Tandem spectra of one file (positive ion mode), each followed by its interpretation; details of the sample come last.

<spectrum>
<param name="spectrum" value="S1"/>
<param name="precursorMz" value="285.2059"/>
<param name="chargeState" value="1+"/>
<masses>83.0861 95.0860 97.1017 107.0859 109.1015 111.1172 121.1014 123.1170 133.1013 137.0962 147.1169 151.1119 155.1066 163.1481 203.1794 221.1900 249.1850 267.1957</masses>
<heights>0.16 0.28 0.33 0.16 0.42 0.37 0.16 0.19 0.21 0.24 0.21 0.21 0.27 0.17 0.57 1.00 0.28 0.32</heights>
<annotation>"C6H11+" "C7H11+" "C7H13+" "C8H11+" "C8H13+" "C8H15+" "" "C9H15+" "" "C9H13O+" "C11H15+" "C10H15O+" "C9H15O2+" "C12H19+" "C15H23+ (CH6O4 lost)" "C15H25O+ (CH2O2 + H2O lost)" "C16H25O2+ (2 H2O lost)" "C16H27O3+ (H2O lost)"</annotation>
</spectrum>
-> The ion is C16H29O4+. Confidence 0.99. tR 9.2 min.

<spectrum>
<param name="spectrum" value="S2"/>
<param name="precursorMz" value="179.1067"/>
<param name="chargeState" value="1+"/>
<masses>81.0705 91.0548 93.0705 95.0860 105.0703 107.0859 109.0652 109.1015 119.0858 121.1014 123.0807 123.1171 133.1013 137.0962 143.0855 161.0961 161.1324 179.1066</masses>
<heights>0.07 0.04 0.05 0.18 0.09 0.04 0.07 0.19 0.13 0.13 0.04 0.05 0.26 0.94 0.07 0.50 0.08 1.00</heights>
<annotation>"C6H9+ (C5H6O2 lost)" "C7H7+ (C4H8O2 lost)" "C7H9+ (C4H6O2 lost)" "C7H11+ (C4H4O2 lost)" "C8H9+ (C3H6O2 lost)" "C8H11+ (C3H4O2 lost)" "C7H9O+ (C4H6O lost)" "C8H13+ (C3H2O2 lost)" "C9H11+ (C2H4O2 lost)" "" "" "C9H15+ (C2O2 lost)" "" "C9H13O+ (C2H2O lost)" "C11H11+ (2 H2O lost)" "C11H13O+ (H2O lost)" "" "precursor"</annotation>
</spectrum>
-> The ion is C11H15O2+. Likely class: Organooxygen compounds. Confidence 1.00. tR 9.3 min.

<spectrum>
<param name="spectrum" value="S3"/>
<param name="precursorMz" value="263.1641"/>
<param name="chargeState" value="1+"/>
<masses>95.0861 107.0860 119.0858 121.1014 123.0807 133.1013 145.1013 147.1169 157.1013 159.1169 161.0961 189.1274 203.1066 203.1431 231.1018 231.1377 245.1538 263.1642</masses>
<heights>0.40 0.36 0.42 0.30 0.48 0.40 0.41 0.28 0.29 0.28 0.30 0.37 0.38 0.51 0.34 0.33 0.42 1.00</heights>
<annotation>"C7H11+" "C8H11+" "C9H11+" "" "" "" "" "C11H15+" "C12H13+" "C12H15+" "C11H13O+" "C13H17O+ (C3H6O2 lost)" "C13H15O2+ (C3H8O lost)" "C14H19O+ (C2H4O2 lost)" "" "" "C16H21O2+ (H2O lost)" "precursor"</annotation>
</spectrum>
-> The ion is C16H23O3+. Confidence 1.00. tR 9.3 min.

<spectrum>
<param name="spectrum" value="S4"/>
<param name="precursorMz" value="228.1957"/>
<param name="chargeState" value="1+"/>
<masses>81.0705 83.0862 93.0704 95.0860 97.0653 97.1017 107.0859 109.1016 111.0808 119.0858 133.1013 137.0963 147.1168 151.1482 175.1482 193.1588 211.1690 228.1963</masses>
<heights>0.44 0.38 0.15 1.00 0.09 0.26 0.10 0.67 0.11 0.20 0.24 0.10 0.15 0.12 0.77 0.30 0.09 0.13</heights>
<annotation>"C6H9+" "C6H11+" "C7H9+" "C7H11+" "C6H9O+" "C7H13+" "C8H11+" "C8H13+" "C7H11O+" "C9H11+" "" "" "C11H15+ (C2H11NO2 lost)" "C11H19+ (C2H7NO2 lost)" "C13H19+ (2 H2O + NH3 lost)" "C13H21O+ (H2O + NH3 lost)" "" "precursor"</annotation>
</spectrum>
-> The ion is C13H26NO2+. Likely class: Fatty Acyls. Confidence 1.00. tR 9.3 min.

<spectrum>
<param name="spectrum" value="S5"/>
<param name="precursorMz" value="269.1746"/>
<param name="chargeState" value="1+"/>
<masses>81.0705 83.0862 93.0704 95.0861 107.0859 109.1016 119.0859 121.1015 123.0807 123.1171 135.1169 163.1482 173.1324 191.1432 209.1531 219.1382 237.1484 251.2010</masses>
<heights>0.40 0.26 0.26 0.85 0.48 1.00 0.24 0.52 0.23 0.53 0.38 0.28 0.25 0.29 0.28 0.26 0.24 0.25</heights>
<annotation>"C6H9+" "C6H11+" "C7H9+" "C7H11+" "C8H11+" "C8H13+" "C9H11+" "" "" "C9H15+" "C10H15+" "C12H19+" "C13H17+ (C2H8O4 lost)" "C13H19O+ (C2H6O3 lost)" "" "C14H19O2+ (CH6O2 lost)" "C14H21O3+ (CH4O lost)" ""</annotation>
</spectrum>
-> The ion is C15H25O4+. Confidence 0.98. tR 9.3 min.

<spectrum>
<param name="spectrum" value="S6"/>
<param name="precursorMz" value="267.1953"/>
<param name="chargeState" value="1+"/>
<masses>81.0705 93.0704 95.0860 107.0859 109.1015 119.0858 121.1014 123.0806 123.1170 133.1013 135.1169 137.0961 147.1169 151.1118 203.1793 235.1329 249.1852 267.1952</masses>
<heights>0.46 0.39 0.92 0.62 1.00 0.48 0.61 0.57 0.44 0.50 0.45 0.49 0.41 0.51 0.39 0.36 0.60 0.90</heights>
<annotation>"C6H9+" "C7H9+" "C7H11+" "C8H11+" "C8H13+" "C9H11+" "" "" "C9H15+" "" "C10H15+" "C9H13O+" "C11H15+" "C10H15O+" "C15H23+ (CH2O2 + H2O lost)" "" "C16H25O2+ (H2O lost)" "precursor"</annotation>
</spectrum>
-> The ion is C16H27O3+. Confidence 0.97. tR 9.3 min.

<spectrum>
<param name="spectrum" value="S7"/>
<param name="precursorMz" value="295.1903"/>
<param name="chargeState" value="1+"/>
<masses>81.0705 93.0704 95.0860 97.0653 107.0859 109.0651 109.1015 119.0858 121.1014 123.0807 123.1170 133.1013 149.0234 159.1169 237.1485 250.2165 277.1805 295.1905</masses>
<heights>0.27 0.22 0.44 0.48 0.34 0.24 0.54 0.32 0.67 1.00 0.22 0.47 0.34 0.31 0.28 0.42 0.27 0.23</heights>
<annotation>"C6H9+" "C7H9+" "C7H11+" "C6H9O+" "C8H11+" "C7H9O+" "C8H13+" "C9H11+" "" "" "C9H15+" "" "C8H5O3+" "C12H15+" "C14H21O3+ (C3H6O lost)" "" "C17H25O3+ (H2O lost)" "precursor"</annotation>
</spectrum>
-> The ion is C17H27O4+. Confidence 0.99. tR 9.4 min.

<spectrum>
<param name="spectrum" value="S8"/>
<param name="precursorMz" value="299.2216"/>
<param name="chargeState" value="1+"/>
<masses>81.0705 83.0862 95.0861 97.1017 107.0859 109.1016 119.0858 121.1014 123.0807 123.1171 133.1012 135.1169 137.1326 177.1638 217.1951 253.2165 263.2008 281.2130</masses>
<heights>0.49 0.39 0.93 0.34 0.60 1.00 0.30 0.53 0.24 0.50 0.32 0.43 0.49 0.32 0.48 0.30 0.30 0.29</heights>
<annotation>"C6H9+" "C6H11+" "C7H11+" "C7H13+" "C8H11+" "C8H13+" "C9H11+" "" "" "C9H15+" "" "C10H15+" "C10H17+" "C13H21+" "C16H25+ (CH6O4 lost)" "C16H29O2+ (CH2O2 lost)" "C17H27O2+ (2 H2O lost)" "C17H29O3+ (H2O lost)"</annotation>
</spectrum>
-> Likely formula C17H30O4 ([M+H]+, ion C17H31O4+). Confidence 0.85. tR 9.4 min.

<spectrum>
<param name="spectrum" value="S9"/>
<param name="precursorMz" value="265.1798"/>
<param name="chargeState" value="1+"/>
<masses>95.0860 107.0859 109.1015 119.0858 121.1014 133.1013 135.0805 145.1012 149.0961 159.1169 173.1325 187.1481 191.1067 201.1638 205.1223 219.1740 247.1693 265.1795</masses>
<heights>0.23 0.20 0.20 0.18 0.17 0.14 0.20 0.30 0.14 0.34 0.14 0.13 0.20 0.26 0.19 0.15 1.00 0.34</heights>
<annotation>"C7H11+" "C8H11+" "C8H13+" "C9H11+" "" "" "" "" "C10H13O+" "C12H15+" "C13H17+ (C3H8O3 lost)" "C14H19+ (C2H6O3 lost)" "C12H15O2+ (C4H10O lost)" "C15H21+ (CH2O2 + H2O lost)" "C13H17O2+ (C3H8O lost)" "" "C16H23O2+ (H2O lost)" "precursor"</annotation>
</spectrum>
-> Likely formula C16H24O3 ([M+H]+, ion C16H25O3+). Confidence 0.85. tR 9.4 min.

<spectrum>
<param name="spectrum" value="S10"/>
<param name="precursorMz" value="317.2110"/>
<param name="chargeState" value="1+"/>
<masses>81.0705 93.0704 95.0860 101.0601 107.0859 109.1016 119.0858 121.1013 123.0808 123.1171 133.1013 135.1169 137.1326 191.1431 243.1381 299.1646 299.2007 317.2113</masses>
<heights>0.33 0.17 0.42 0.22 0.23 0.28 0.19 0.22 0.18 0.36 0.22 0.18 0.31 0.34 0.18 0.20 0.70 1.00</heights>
<annotation>"C6H9+" "C7H9+" "C7H11+" "C5H9O2+" "C8H11+" "C8H13+" "C9H11+" "" "" "C9H15+" "" "C10H15+" "C10H17+" "C13H19O+" "C16H19O2+ (C4H10O lost)" "" "C20H27O2+ (H2O lost)" "precursor"</annotation>
</spectrum>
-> Likely formula C20H28O3 ([M+H]+, ion C20H29O3+). Confidence 0.76. tR 9.4 min.
Possible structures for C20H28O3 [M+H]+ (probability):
- hydroxyretinoate, CC(C=CC1=C(C)C(O)CCC1(C)C)=CC=CC(C)=CC(=O)O 6%
- CC(C=CC=C(C)C1=CC2C(C)(C)CCCC2(C)O1)=CC(=O)O 4%
- none of these 90%

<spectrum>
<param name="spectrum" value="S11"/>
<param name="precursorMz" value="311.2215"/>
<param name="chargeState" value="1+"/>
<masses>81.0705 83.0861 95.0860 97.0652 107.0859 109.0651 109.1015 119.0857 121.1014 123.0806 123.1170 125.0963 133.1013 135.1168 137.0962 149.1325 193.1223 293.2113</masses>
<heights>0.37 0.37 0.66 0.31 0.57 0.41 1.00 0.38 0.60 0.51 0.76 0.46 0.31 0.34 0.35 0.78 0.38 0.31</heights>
<annotation>"C6H9+" "C6H11+" "C7H11+" "C6H9O+" "C8H11+" "C7H9O+" "C8H13+" "C9H11+" "" "" "C9H15+" "C8H13O+" "" "C10H15+" "C9H13O+" "C11H17+" "C12H17O2+" "C18H29O3+ (H2O lost)"</annotation>
</spectrum>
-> The ion is C18H31O4+. Confidence 1.00. tR 9.4 min.

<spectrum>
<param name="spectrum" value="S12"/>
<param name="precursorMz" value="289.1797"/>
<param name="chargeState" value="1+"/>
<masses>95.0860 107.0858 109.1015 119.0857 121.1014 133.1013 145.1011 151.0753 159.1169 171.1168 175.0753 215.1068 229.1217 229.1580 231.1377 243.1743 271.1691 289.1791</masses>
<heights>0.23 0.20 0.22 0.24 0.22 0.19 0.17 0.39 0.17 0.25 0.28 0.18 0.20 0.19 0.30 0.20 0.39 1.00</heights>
<annotation>"C7H11+" "C8H11+" "C8H13+" "C9H11+" "" "" "" "C9H11O2+" "C12H15+" "C13H15+" "C11H11O2+" "C14H15O2+ (C4H10O lost)" "" "" "" "C17H23O+ (CH2O2 lost)" "" "precursor"</annotation>
</spectrum>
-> The ion is C18H25O3+. Likely class: Prenol lipids. Confidence 1.00. tR 9.5 min.

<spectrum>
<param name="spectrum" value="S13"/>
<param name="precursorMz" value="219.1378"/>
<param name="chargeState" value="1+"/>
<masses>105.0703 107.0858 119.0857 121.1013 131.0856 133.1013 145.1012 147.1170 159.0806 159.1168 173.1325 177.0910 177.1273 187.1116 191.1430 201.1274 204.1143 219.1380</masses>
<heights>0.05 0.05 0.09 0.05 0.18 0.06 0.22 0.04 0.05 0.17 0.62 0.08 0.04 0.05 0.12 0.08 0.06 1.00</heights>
<annotation>"C8H9+" "C8H11+" "C9H11+" "" "C10H11+ (C4H8O2 lost)" "" "" "C11H15+ (C3H4O2 lost)" "C11H11O+ (C3H8O lost)" "C12H15+ (C2H4O2 lost)" "C13H17+ (CH2O2 lost)" "C11H13O2+ (C3H6 lost)" "C12H17O+ (C2H2O lost)" "C13H15O+ (CH4O lost)" "C13H19O+ (CO lost)" "C14H17O+ (H2O lost)" "" "precursor"</annotation>
</spectrum>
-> The ion is C14H19O2+. Confidence 1.00. tR 9.5 min.

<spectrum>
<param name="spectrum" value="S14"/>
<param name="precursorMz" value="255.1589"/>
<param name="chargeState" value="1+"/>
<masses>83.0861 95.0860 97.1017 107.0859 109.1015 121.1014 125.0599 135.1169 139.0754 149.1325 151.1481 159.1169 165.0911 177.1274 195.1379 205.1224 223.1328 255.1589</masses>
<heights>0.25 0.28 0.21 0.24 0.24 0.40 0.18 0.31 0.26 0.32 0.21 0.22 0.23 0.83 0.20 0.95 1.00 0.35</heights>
<annotation>"C6H11+" "C7H11+" "C7H13+" "C8H11+" "C8H13+" "" "C7H9O2+" "C10H15+" "C8H11O2+" "C11H17+" "C11H19+" "C12H15+ (C2H8O4 lost)" "C10H13O2+ (C4H10O2 lost)" "C12H17O+ (C2H6O3 lost)" "C12H19O2+ (C2H4O2 lost)" "C13H17O2+ (CH6O2 lost)" "C13H19O3+ (CH4O lost)" "precursor"</annotation>
</spectrum>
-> Likely formula C14H22O4 ([M+H]+, ion C14H23O4+). Confidence 0.96. tR 9.6 min.

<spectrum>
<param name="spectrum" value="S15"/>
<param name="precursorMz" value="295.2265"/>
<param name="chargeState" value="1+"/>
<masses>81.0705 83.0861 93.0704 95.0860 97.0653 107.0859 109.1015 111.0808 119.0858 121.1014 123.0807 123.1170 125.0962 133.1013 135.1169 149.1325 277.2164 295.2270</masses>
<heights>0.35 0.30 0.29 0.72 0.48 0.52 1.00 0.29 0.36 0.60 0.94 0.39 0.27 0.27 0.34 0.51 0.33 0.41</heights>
<annotation>"C6H9+" "C6H11+" "C7H9+" "C7H11+" "C6H9O+" "C8H11+" "C8H13+" "C7H11O+" "C9H11+" "" "" "C9H15+" "C8H13O+" "" "C10H15+" "C11H17+" "C18H29O2+ (H2O lost)" "precursor"</annotation>
</spectrum>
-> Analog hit: FA 18:4 | [M+H]+ | delta +18.0106 | +H2O. (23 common, 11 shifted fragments) That gives C18H31O3+. Treat the relationship as a lead only. tR 9.6 min.

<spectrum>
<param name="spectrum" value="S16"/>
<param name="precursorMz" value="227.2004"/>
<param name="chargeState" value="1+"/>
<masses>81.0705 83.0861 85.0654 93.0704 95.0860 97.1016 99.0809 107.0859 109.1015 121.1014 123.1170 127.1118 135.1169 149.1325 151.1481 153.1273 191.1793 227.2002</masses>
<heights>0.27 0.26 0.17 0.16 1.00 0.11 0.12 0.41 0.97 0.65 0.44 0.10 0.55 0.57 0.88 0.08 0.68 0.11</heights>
<annotation>"C6H9+" "C6H11+" "C5H9O+" "C7H9+" "C7H11+" "C7H13+" "C6H11O+" "C8H11+" "C8H13+" "" "C9H15+" "C8H15O+" "" "C11H17+ (C3H10O2 lost)" "C11H19+ (C3H8O2 lost)" "C10H17O+ (C4H10O lost)" "C14H23+ (2 H2O lost)" "precursor"</annotation>
</spectrum>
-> Likely formula C14H26O2 ([M+H]+, ion C14H27O2+). Confidence 0.94. tR 9.6 min.

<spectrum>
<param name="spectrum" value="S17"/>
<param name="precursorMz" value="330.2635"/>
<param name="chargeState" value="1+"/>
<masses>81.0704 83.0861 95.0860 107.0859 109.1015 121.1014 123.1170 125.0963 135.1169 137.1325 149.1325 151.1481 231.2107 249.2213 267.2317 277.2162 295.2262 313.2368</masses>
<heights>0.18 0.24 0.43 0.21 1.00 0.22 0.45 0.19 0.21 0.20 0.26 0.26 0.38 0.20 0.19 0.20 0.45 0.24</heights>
<annotation>"C6H9+" "C6H11+" "C7H11+" "C8H11+" "C8H13+" "" "C9H15+" "C8H13O+" "C10H15+" "C10H17+" "C11H17+" "C11H19+" "C17H27+ (CH9NO4 lost)" "C17H29O+ (CH7NO3 lost)" "" "" "" ""</annotation>
</spectrum>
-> Likely formula C18H32O4 ([M+NH4]+, ion C18H36NO4+). Confidence 0.98. tR 9.7 min.

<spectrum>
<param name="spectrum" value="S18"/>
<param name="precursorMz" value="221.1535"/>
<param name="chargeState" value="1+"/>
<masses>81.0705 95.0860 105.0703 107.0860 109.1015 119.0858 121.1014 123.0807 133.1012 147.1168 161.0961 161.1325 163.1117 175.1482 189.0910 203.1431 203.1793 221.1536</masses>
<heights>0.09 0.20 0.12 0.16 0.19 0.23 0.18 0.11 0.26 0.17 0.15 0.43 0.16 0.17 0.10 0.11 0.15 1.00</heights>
<annotation>"C6H9+" "C7H11+" "C8H9+" "C8H11+" "C8H13+" "C9H11+" "" "" "" "C11H15+ (C3H6O2 lost)" "C11H13O+ (C3H8O lost)" "C12H17+ (C2H4O2 lost)" "C11H15O+ (C3H6O lost)" "C13H19+ (CH2O2 lost)" "" "C14H19O+ (H2O lost)" "" "precursor"</annotation>
</spectrum>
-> The ion is C14H21O2+. Confidence 1.00. tR 9.7 min.

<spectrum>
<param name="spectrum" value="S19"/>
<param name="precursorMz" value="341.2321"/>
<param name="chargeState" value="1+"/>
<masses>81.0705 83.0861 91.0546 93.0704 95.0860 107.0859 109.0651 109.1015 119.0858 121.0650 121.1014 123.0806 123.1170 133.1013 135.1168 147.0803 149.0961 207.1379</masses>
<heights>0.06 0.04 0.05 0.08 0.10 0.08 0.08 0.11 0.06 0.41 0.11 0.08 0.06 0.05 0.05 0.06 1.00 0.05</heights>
<annotation>"C6H9+" "C6H11+" "C7H7+" "C7H9+" "C7H11+" "C8H11+" "C7H9O+" "C8H13+" "C9H11+" "C8H9O+" "" "" "C9H15+" "" "C10H15+" "C10H11O+" "C10H13O+" "C13H19O2+"</annotation>
</spectrum>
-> Best ion formula, uncertain: C19H33O5+. Confidence 0.69. tR 9.7 min.

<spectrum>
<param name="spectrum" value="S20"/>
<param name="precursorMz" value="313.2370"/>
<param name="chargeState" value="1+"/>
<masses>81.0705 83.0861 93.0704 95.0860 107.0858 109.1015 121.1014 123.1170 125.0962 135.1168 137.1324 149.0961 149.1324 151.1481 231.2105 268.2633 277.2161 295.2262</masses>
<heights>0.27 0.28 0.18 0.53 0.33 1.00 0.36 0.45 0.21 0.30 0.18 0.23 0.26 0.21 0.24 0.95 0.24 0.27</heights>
<annotation>"C6H9+" "C6H11+" "C7H9+" "C7H11+" "C8H11+" "C8H13+" "" "C9H15+" "C8H13O+" "C10H15+" "C10H17+" "C10H13O+" "C11H17+" "C11H19+" "" "" "" ""</annotation>
</spectrum>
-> The ion is C18H33O4+. Confidence 1.00. tR 9.7 min.

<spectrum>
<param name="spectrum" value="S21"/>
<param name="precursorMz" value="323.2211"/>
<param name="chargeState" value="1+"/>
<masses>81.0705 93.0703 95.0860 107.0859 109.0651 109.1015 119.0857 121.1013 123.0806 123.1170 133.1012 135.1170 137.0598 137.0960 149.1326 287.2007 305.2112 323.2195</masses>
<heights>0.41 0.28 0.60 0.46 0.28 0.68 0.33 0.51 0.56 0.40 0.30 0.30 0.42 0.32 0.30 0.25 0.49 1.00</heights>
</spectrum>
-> Not annotated. tR 9.8 min.

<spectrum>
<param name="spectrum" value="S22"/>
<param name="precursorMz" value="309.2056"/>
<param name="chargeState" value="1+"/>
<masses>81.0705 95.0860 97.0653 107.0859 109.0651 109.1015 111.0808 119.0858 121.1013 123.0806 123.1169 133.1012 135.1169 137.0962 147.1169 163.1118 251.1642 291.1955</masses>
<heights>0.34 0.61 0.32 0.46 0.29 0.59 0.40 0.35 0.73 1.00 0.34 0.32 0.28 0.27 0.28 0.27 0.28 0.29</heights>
<annotation>"C6H9+" "C7H11+" "C6H9O+" "C8H11+" "C7H9O+" "C8H13+" "C7H11O+" "C9H11+" "" "" "C9H15+" "" "C10H15+" "C9H13O+" "C11H15+" "C11H15O+" "C15H23O3+ (C3H6O lost)" "C18H27O3+ (H2O lost)"</annotation>
</spectrum>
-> The ion is C18H29O4+. Confidence 0.98. tR 9.8 min.

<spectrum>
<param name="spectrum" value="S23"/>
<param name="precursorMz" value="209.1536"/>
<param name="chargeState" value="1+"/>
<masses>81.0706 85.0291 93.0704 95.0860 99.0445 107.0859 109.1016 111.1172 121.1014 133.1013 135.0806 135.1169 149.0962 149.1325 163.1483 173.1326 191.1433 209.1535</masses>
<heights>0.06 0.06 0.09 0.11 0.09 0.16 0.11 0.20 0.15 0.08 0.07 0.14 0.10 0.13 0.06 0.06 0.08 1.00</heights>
<annotation>"C6H9+" "C4H5O2+" "C7H9+" "C7H11+" "C5H7O2+" "C8H11+" "C8H13+" "C8H15+ (C5H6O2 lost)" "" "" "" "C10H15+ (C3H6O2 lost)" "C10H13O+ (C3H8O lost)" "C11H17+ (C2H4O2 lost)" "C12H19+ (CH2O2 lost)" "C13H17+ (2 H2O lost)" "C13H19O+ (H2O lost)" "precursor"</annotation>
</spectrum>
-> The ion is C13H21O2+. Confidence 1.00. tR 9.8 min.

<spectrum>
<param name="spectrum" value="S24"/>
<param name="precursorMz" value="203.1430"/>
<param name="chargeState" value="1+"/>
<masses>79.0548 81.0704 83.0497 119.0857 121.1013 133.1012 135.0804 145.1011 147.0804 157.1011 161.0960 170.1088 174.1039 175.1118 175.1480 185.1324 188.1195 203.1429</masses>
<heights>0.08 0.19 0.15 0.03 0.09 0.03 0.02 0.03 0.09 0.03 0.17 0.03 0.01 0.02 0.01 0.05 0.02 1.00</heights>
<annotation>"C6H7+" "C6H9+" "C5H7O+" "C9H11+ (C5H8O lost)" "" "" "" "" "C10H11O+ (C4H8 lost)" "C12H13+ (C2H6O lost)" "C11H13O+ (C3H6 lost)" "C13H14+•" "" "C12H15O+ (C2H4 lost)" "C13H19+ (CO lost)" "C14H17+ (H2O lost)" "" "precursor"</annotation>
</spectrum>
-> The ion is C14H19O+. Confidence 1.00. tR 9.8 min.

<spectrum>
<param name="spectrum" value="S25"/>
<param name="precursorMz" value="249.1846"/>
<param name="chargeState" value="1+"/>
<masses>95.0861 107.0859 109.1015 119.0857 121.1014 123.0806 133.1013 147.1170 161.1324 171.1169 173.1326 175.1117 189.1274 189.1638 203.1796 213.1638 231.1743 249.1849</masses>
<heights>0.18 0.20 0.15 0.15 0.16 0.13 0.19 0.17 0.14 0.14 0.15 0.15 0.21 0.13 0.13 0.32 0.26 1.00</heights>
<annotation>"C7H11+" "C8H11+" "C8H13+" "C9H11+" "" "" "" "C11H15+" "C12H17+ (C4H8O2 lost)" "C13H15+ (C3H10O2 lost)" "C13H17+ (C3H8O2 lost)" "C12H15O+ (C4H10O lost)" "C13H17O+ (C3H8O lost)" "C14H21+ (C2H4O2 lost)" "C15H23+ (CH2O2 lost)" "C16H21+ (2 H2O lost)" "C16H23O+ (H2O lost)" "precursor"</annotation>
</spectrum>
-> The ion is C16H25O2+. Confidence 1.00. tR 9.8 min.

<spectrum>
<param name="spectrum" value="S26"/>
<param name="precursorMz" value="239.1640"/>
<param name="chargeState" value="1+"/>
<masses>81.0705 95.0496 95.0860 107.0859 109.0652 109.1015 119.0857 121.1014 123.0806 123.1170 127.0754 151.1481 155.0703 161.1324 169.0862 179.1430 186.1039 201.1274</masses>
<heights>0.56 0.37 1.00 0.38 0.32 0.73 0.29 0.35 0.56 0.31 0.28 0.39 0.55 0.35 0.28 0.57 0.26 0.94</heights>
<annotation>"C6H9+" "C6H7O+" "C7H11+" "C8H11+" "C7H9O+" "C8H13+" "C9H11+" "" "" "C9H15+" "C7H11O2+" "C11H19+ (C3H4O3 lost)" "C8H11O3+ (C6H12 lost)" "C12H17+ (C2H6O3 lost)" "C9H13O3+ (C5H10 lost)" "C12H19O+ (C2H4O2 lost)" "" ""</annotation>
</spectrum>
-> The ion is C14H23O3+. Confidence 0.99. tR 9.9 min.

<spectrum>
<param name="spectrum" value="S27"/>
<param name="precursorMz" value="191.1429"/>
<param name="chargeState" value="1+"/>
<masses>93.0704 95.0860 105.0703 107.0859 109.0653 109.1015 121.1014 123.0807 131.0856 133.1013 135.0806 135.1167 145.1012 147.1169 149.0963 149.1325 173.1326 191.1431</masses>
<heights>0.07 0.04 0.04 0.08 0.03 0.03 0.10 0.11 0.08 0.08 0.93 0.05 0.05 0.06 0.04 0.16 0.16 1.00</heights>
<annotation>"C7H9+ (C6H10O lost)" "C7H11+ (C6H8O lost)" "C8H9+ (C5H10O lost)" "C8H11+ (C5H8O lost)" "" "" "" "" "C10H11+ (C3H8O lost)" "" "" "C10H15+ (C3H4O lost)" "" "C11H15+ (C2H4O lost)" "C10H13O+ (C3H6 lost)" "C11H17+ (C2H2O lost)" "C13H17+ (H2O lost)" "precursor"</annotation>
</spectrum>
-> The ion is C13H19O+. Confidence 1.00. tR 9.9 min.

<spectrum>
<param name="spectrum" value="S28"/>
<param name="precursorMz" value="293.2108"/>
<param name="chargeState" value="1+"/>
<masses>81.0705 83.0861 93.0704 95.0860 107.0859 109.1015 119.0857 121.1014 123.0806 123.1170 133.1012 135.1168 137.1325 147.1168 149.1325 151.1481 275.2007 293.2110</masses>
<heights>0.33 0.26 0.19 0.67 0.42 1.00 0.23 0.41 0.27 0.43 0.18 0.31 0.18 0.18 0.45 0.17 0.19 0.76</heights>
<annotation>"C6H9+" "C6H11+" "C7H9+" "C7H11+" "C8H11+" "C8H13+" "C9H11+" "" "" "C9H15+" "" "C10H15+" "C10H17+" "C11H15+" "C11H17+" "" "C18H27O2+ (H2O lost)" "precursor"</annotation>
</spectrum>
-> Level 3: related to the [M+H-H2O]+ ion of 5-hydroxyculmorin, CC1(C)C(O)CCC2(C)C3C(O)CC2(C)C(O)C31, with +C3H4O (+56.0262 Da). (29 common, 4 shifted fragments) That gives C18H29O3+. The scaffold is a hypothesis. tR 9.9 min.

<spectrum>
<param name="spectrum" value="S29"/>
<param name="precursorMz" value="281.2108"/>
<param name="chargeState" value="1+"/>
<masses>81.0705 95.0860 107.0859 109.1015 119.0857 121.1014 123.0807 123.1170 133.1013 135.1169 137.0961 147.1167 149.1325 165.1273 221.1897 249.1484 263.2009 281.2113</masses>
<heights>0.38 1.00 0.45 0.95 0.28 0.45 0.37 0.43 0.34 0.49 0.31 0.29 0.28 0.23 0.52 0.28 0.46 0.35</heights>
<annotation>"C6H9+" "C7H11+" "C8H11+" "C8H13+" "C9H11+" "" "" "C9H15+" "" "C10H15+" "C9H13O+" "C11H15+" "C11H17+" "C11H17O+" "" "" "C17H27O2+ (H2O lost)" "precursor"</annotation>
</spectrum>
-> The ion is C17H29O3+. Confidence 1.00. tR 9.9 min.

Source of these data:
Source given for the study: environmental samples
Mass spectrometer: Q Exactive
Extract: PPL solid-phase extraction
Material: seawater dissolved organic matter
Dataset: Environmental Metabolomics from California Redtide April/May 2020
